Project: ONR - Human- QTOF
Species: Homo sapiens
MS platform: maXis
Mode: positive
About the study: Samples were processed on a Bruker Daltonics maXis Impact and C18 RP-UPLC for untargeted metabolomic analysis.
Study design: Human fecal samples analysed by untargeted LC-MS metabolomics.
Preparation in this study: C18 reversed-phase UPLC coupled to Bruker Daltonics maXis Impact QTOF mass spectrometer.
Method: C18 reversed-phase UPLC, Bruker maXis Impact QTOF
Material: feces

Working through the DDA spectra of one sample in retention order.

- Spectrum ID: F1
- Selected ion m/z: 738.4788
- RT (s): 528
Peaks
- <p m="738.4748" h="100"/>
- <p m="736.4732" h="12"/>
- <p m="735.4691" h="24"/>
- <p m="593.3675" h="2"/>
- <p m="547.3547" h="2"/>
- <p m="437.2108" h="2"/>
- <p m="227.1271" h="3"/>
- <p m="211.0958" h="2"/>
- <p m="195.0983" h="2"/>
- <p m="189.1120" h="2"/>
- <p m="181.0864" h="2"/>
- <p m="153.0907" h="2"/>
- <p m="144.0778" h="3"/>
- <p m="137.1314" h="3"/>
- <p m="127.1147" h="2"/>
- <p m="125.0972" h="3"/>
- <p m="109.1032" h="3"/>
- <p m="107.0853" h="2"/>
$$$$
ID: No confident match or formula.

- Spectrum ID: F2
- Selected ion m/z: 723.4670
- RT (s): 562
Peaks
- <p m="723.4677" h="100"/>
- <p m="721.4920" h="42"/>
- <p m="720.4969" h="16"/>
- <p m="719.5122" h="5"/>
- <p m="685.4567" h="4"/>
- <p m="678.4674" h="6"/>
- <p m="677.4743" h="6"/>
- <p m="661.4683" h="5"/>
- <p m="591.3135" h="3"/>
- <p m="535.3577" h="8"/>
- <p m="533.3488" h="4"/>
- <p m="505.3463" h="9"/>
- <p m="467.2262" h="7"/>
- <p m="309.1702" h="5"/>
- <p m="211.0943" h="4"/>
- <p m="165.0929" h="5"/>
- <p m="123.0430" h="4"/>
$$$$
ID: Unknown.

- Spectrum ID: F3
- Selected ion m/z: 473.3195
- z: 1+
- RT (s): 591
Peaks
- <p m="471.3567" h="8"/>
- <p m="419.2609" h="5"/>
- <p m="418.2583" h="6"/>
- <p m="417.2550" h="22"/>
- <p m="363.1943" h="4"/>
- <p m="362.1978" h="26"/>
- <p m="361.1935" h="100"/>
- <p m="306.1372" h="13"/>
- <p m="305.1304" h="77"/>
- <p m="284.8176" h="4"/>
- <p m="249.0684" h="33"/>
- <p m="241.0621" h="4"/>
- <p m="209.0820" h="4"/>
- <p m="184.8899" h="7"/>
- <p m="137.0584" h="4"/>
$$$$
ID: Likely formula C29H45O3P ([M+H]+, ion C29H46O3P+). Likely class: Benzene and substituted derivatives.
Fragment ions: 249.0684 C13H14O3P+ | 305.1304 C17H22O3P+ (C12H24 lost) | 361.1935 C21H30O3P+ (C8H16 lost) | 417.2550 C25H38O3P+ (C4H8 lost)
Possible structures for C29H45O3P [M+H]+ (probability): CC(C)(C)c1ccc(OP(C)(=O)Oc2ccc(C(C)(C)C)cc2C(C)(C)C)c(C(C)(C)C)c1 (0.25) | bis(2,4-ditert-butylphenyl) methyl phosphite, COP(Oc1ccc(C(C)(C)C)cc1C(C)(C)C)Oc1ccc(C(C)(C)C)cc1C(C)(C)C (0.14) | Cc1cc(C(C)(C)C)c(OP(O)Oc2ccc(C(C)(C)C)cc2C(C)(C)C)c(C(C)(C)C)c1 (0.11) | not listed (0.50)

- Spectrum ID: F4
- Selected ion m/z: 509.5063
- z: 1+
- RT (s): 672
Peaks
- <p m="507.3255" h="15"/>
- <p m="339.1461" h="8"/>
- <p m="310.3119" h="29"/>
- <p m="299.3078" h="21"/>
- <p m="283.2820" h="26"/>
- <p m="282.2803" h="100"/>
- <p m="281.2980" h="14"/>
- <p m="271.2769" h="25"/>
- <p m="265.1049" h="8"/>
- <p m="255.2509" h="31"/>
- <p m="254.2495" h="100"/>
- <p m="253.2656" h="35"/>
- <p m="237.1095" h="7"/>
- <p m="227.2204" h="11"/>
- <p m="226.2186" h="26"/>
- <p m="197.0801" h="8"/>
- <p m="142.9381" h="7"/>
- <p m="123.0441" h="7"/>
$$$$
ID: Likely formula C32H64N2O2 ([M+H]+, ion C32H65N2O2+). Likely class: Fatty Acyls.
Fragment ions: 123.0441 C7H7O2+ | 226.2186 C14H28NO+ | 253.2656 C16H33N2+ | 254.2495 C16H32NO+ | 271.2769 C16H35N2O+ | 281.2980 C18H37N2+ | 282.2803 C18H36NO+ | 299.3078 C18H39N2O+ | 310.3119 C20H40NO+ (C12H25NO lost)
Possible structures for C32H64N2O2 [M+H]+ (probability): N-[2-(tetradecanoylamino)ethyl]hexadecanamide, CCCCCCCCCCCCCCCC(=O)NCCNC(=O)CCCCCCCCCCCCC (0.50) | not listed (0.50)

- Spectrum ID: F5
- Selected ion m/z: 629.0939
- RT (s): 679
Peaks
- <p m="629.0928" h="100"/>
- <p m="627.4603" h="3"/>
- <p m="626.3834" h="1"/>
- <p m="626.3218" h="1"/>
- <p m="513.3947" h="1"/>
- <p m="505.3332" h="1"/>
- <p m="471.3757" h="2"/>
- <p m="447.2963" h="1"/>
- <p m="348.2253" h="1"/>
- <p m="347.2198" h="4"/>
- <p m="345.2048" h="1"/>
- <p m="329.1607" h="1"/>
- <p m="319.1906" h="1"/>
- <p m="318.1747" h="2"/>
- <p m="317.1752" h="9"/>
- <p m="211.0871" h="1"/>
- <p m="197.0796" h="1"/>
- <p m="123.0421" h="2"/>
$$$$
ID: Unknown.

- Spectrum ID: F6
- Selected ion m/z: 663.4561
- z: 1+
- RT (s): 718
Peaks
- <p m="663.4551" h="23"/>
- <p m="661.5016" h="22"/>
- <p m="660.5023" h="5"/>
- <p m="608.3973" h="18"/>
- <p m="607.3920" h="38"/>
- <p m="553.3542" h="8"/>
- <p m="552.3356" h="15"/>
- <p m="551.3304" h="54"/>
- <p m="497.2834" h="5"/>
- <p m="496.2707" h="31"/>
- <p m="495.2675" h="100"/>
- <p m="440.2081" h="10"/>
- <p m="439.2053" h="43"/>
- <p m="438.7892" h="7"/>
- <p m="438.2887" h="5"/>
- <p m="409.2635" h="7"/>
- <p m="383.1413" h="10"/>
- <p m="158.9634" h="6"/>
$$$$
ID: [M+H]+ of C42H63O4P. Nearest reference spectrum Tris(2,4-di-tert-butylphenyl)phosphate, CC(C)(C)c1ccc(OP(=O)(Oc2ccc(C(C)(C)C)cc2C(C)(C)C)Oc2ccc(C(C)(C)C)cc2C(C)(C)C)c(C(C)(C)C)c1; the fit is partial, so an isomer is as likely.
Fragment ions: 383.1413 C22H24O4P+ | 439.2053 C26H32O4P+ | 495.2675 C30H40O4P+ (C12H24 lost) | 551.3304 C34H48O4P+ (C8H16 lost) | 607.3920 C38H56O4P+ (C4H8 lost) | 663.4551 precursor
